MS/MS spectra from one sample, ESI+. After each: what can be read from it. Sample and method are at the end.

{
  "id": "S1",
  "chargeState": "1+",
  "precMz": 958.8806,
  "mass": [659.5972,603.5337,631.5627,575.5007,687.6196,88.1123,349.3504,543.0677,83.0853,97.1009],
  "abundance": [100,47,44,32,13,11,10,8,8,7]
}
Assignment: Ion formula C61H116NO6+; adduct and structure open. Class: Glycerolipids.

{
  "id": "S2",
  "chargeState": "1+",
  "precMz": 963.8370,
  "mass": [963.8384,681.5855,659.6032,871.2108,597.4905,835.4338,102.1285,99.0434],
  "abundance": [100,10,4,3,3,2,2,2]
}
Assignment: Tentative composition C61H112NaO6+.

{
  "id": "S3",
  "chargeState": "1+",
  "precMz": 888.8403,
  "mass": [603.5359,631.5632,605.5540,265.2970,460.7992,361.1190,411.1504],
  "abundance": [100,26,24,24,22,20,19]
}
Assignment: Ion formula C57H110NO5+; adduct and structure open. Another ion of the same compound would help confirm this.

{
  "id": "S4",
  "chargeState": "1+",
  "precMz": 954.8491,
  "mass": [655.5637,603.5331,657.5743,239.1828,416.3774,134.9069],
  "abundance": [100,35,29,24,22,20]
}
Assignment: Lipid: TG 58:5 (C61H108O6, [M+NH4]+).

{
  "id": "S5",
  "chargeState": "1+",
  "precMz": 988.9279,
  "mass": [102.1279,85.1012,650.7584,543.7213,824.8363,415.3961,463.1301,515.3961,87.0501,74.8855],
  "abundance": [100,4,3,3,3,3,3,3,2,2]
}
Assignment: Ion formula C63H122NO6+; adduct and structure open. Class: Glycerolipids.

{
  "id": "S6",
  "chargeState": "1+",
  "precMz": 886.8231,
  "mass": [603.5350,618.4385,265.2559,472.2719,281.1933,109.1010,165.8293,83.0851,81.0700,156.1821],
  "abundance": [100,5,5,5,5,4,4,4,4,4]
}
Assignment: Likely formula C57H104O5 ([M+NH4]+, ion C57H108NO5+). Class: Glycerolipids.

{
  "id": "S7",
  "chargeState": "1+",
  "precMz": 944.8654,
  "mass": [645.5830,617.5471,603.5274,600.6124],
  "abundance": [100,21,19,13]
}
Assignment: Likely formula C60H110O6 ([M+NH4]+, ion C60H114NO6+).

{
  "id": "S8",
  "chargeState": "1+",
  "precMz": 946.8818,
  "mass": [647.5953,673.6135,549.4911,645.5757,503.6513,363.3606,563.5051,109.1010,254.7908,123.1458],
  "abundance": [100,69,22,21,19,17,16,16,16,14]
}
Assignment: Fragments: 673.6135 C44H81O4+, 647.5953 C42H79O4+, 563.5051 C36H67O4+, 109.1010 C8H13+. Tentative composition C60H116NO6+.

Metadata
Sample origin: Homo sapiens
Acquired on: Thermo Q Exactive Orbitrap
Preparation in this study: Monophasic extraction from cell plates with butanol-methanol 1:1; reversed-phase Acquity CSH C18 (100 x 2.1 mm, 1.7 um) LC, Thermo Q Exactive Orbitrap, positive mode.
Genotype: wild type control
Extract: butanol-methanol 1:1
Material: prostate cancer cells
Strain: 22Rv1
Sample metadata: condition: 22rv1_CTL
Data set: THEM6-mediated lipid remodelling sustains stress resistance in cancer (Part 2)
